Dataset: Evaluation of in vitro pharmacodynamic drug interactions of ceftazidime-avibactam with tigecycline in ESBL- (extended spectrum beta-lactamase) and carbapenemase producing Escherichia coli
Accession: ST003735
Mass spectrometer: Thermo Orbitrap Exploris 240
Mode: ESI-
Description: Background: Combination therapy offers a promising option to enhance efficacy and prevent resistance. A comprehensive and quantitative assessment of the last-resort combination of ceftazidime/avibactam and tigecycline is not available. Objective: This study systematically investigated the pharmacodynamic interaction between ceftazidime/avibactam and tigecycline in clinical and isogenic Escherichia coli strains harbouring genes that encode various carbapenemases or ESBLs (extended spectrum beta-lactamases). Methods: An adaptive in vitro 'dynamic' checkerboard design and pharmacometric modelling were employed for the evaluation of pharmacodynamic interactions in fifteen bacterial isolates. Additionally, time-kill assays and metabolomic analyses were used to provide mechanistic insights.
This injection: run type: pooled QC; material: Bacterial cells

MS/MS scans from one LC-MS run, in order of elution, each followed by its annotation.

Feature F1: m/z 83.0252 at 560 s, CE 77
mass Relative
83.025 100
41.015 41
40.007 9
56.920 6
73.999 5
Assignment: Ion formula C3H3N2O-; adduct and structure open.
Chance of each structure for C3H4N2O [M-H]-: 28% 1,3-Dihydroimidazol-2-one, O=c1[nH]cc[nH]1; 5% 4H-1,3-oxazol-5-imine, N=C1CN=CO1; 5% Cyanoacetamide, N#CCC(N)=O; 62% not listed

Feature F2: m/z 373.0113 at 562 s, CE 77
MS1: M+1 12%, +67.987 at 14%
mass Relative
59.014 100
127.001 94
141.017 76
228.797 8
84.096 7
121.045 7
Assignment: No confident match or formula.

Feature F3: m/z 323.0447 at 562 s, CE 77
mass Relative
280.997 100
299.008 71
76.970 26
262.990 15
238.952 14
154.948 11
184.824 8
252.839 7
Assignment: Unknown.

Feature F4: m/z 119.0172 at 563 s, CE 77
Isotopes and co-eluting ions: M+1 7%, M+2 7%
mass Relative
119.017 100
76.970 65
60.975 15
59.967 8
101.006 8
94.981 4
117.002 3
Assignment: Tentative composition C4H7O2S-. Likely class: Sulfonyls.
Peaks: 60.975 = CHOS- (loss of C3H6O); 76.970 = CHO2S- (loss of C3H6); 101.006 = C4H5OS- (loss of H2O); 119.017 = C4H7O2S- (precursor)

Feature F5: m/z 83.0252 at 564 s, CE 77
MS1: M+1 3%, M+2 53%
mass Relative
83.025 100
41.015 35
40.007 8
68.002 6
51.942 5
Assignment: C3H3N2O-; most likely C3H4N2O as [M-H]-. No structure assigned.
Chance of each structure for C3H4N2O [M-H]-: 43% N-cyanoacetamide, CC(=O)NC#N; 57% not listed
Peaks: 68.002 = C2N2O-•; 83.025 = C3H3N2O- (precursor)

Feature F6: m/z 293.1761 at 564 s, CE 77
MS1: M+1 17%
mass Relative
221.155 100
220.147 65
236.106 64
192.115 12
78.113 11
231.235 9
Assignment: Formula only (level 4): C15H22O2, [M+CH3COO]-.
Peaks: 192.115 = C12H16O2-•; 220.147 = C14H20O2-•; 221.155 = C14H21O2- (loss of C3H4O2); 236.106 = C13H16O4-•

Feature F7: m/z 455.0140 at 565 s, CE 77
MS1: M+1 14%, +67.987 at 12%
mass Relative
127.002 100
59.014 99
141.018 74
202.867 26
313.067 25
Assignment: Unassigned.

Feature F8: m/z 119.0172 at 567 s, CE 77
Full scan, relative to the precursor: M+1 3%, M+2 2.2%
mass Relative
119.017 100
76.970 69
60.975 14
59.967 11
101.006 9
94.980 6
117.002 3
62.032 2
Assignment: Tentative composition C4H7O2S-. Likely class: Sulfonyls.
Peaks: 60.975 = CHOS- (loss of C3H6O); 76.970 = CHO2S- (loss of C3H6); 101.006 = C4H5OS- (loss of H2O); 119.017 = C4H7O2S- (precursor)

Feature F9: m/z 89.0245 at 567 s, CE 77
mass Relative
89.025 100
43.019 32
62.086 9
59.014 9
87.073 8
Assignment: Ion formula C3H5O3-; adduct and structure open.
Peaks: 43.019 = C2H3O- (loss of CH2O2); 59.014 = C2H3O2- (loss of CH2O); 89.025 = C3H5O3- (precursor)

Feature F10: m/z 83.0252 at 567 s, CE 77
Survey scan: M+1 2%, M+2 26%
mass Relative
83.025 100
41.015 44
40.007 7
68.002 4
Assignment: C3H3N2O-; most likely C3H4N2O as [M-H]-. No structure assigned.
Chance of each structure for C3H4N2O [M-H]-: 43% N-cyanoacetamide, CC(=O)NC#N; 57% not listed

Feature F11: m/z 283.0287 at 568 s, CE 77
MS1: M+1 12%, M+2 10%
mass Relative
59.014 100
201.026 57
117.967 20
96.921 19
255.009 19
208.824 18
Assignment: Unknown.

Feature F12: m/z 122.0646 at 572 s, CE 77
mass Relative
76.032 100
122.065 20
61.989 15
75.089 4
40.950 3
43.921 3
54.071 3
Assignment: No confident match or formula.

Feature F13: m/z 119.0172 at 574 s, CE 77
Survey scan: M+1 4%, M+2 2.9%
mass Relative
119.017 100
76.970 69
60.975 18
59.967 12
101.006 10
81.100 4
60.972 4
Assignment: Tentative composition C4H7O2S-. Likely class: Sulfonyls.
Peaks: 60.975 = CHOS- (loss of C3H6O); 76.970 = CHO2S- (loss of C3H6); 101.006 = C4H5OS- (loss of H2O); 119.017 = C4H7O2S- (precursor)

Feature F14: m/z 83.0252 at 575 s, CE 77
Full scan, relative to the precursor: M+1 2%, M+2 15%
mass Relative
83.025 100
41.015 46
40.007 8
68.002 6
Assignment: C3H3N2O-; most likely C3H4N2O as [M-H]-. No structure assigned.
Chance of each structure for C3H4N2O [M-H]-: 43% N-cyanoacetamide, CC(=O)NC#N; 57% not listed
Peaks: 68.002 = C2N2O-•; 83.025 = C3H3N2O- (precursor)

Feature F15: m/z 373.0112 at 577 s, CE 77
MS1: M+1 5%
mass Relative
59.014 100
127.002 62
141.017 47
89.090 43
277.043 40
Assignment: No annotation.

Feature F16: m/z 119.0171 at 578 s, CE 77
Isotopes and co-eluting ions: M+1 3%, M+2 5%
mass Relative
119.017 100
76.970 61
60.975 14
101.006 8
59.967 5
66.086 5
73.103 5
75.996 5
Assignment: Tentative composition C4H7O2S-. Likely class: Sulfonyls.
Peaks: 60.975 = CHOS- (loss of C3H6O); 76.970 = CHO2S- (loss of C3H6); 101.006 = C4H5OS- (loss of H2O); 119.017 = C4H7O2S- (precursor)

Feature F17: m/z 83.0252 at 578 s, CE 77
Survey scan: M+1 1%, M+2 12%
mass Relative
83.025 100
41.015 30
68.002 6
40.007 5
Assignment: C3H3N2O-; most likely C3H4N2O as [M-H]-. No structure assigned.
Chance of each structure for C3H4N2O [M-H]-: 43% N-cyanoacetamide, CC(=O)NC#N; 57% not listed
Peaks: 68.002 = C2N2O-•; 83.025 = C3H3N2O- (precursor)

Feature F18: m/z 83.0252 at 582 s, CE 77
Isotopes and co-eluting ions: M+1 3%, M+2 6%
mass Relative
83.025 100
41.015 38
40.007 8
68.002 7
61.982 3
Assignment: C3H3N2O-; most likely C3H4N2O as [M-H]-. No structure assigned.
Chance of each structure for C3H4N2O [M-H]-: 43% N-cyanoacetamide, CC(=O)NC#N; 57% not listed
Peaks: 68.002 = C2N2O-•; 83.025 = C3H3N2O- (precursor)

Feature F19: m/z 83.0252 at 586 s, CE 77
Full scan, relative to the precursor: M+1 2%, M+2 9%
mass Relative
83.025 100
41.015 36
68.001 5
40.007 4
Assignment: C3H3N2O-; most likely C3H4N2O as [M-H]-. No structure assigned.
Chance of each structure for C3H4N2O [M-H]-: 43% N-cyanoacetamide, CC(=O)NC#N; 57% not listed
Peaks: 68.001 = C2N2O-•; 83.025 = C3H3N2O- (precursor)

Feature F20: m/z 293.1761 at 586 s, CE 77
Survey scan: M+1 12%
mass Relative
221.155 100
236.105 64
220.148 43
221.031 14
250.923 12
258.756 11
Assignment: Level 4: C17H25O4-.
Peaks: 220.148 = C14H20O2-•; 221.155 = C14H21O2- (loss of C3H4O2); 236.105 = C13H16O4-•

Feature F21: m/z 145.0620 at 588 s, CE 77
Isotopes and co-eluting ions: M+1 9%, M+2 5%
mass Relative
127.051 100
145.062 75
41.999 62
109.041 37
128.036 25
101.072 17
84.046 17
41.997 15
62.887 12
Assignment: Ion formula C5H9N2O3-; adduct and structure open.
Peaks: 41.999 = CNO-; 84.046 = C4H6NO- (loss of CH3NO2); 101.072 = C4H9N2O- (loss of CO2); 109.041 = C5H5N2O- (loss of 2 H2O); 127.051 = C5H7N2O2- (loss of H2O); 128.036 = C5H6NO3- (loss of NH3); 145.062 = C5H9N2O3- (precursor)

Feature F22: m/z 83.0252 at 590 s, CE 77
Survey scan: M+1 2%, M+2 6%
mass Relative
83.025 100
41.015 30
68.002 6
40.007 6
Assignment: C3H3N2O-; most likely C3H4N2O as [M-H]-. No structure assigned.
Chance of each structure for C3H4N2O [M-H]-: 43% N-cyanoacetamide, CC(=O)NC#N; 57% not listed
Peaks: 68.002 = C2N2O-•; 83.025 = C3H3N2O- (precursor)

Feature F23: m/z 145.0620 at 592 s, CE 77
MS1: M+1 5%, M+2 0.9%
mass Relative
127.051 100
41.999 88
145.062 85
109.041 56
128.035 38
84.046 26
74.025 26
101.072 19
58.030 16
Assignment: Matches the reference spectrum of Glutamine. Formula C5H10N2O3, ion [M-H]-, structure NC(=O)CCC(N)C(=O)O. Ambiguous: Ala-gly (CC(N)C(=O)NCC(=O)O) fits too. (Organic acids and derivatives > Carboxylic acids and derivatives).
Peaks: 41.999 = CNO-; 58.030 = C2H4NO- (loss of C3H5NO2); 74.025 = C2H4NO2- (loss of C3H5NO); 84.046 = C4H6NO- (loss of CH3NO2); 101.072 = C4H9N2O- (loss of CO2); 109.041 = C5H5N2O- (loss of 2 H2O); 127.051 = C5H7N2O2- (loss of H2O); 128.035 = C5H6NO3- (loss of NH3); 145.062 = C5H9N2O3- (precursor)

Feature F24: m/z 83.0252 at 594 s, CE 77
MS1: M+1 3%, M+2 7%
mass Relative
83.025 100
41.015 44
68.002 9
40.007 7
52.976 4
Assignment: C3H3N2O-; most likely C3H4N2O as [M-H]-. No structure assigned.
Chance of each structure for C3H4N2O [M-H]-: 43% N-cyanoacetamide, CC(=O)NC#N; 57% not listed
Peaks: 68.002 = C2N2O-•; 83.025 = C3H3N2O- (precursor)

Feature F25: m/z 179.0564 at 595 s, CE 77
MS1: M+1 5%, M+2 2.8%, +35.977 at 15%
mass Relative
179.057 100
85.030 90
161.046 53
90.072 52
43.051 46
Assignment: Ion formula C6H11O6-; adduct and structure open.
Chance of each structure for C6H12O6 [M-H]-: 10% myo-Inositol, OC1C(O)C(O)C(O)C(O)C1O; 8% 2,3,4,6-tetrahydroxyhexanoic acid, O=C(O)C(O)C(O)C(O)CCO (in silico); 82% not listed
Peaks: 85.030 = C4H5O2- (loss of C2H6O4); 161.046 = C6H9O5- (loss of H2O); 179.057 = C6H11O6- (precursor)

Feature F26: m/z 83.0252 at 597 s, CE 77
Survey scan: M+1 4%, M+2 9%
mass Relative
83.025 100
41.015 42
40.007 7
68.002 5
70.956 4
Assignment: C3H3N2O-; most likely C3H4N2O as [M-H]-. No structure assigned.
Chance of each structure for C3H4N2O [M-H]-: 43% N-cyanoacetamide, CC(=O)NC#N; 57% not listed
Peaks: 68.002 = C2N2O-•; 83.025 = C3H3N2O- (precursor)

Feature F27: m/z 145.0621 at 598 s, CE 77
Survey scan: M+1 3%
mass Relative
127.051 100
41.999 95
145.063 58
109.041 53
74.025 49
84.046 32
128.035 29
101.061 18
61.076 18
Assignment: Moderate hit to Glutamine, C(CC(N)=O)C(N)C(=O)O; C5H10N2O3 as [M-H]-. The formula is firmer than the structure. Alternative with the same formula: Ala-gly (CC(N)C(=O)NCC(=O)O). Compound class: Carboxylic acids and derivatives.
Peaks: 41.999 = CNO-; 74.025 = C2H4NO2- (loss of C3H5NO); 84.046 = C4H6NO- (loss of CH3NO2); 109.041 = C5H5N2O- (loss of 2 H2O); 127.051 = C5H7N2O2- (loss of H2O); 128.035 = C5H6NO3- (loss of NH3); 145.063 = C5H9N2O3- (precursor)

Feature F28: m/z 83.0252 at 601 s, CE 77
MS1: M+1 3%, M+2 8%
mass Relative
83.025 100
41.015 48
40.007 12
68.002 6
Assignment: C3H3N2O-; most likely C3H4N2O as [M-H]-. No structure assigned.
Chance of each structure for C3H4N2O [M-H]-: 43% N-cyanoacetamide, CC(=O)NC#N; 57% not listed
Peaks: 68.002 = C2N2O-•; 83.025 = C3H3N2O- (precursor)

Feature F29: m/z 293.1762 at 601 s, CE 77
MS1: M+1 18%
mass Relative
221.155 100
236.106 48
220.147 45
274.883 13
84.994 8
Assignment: Formula only (level 4): ion C17H25O4-; adduct uncertain.
Peaks: 84.994 = C3HO3-; 220.147 = C14H20O2-•; 221.155 = C14H21O2- (loss of C3H4O2); 236.106 = C13H16O4-•

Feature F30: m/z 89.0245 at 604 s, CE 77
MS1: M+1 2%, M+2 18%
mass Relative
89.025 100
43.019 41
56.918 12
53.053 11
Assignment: Ion formula C3H5O3-; adduct and structure open.
Peaks: 43.019 = C2H3O- (loss of CH2O2); 89.025 = C3H5O3- (precursor)
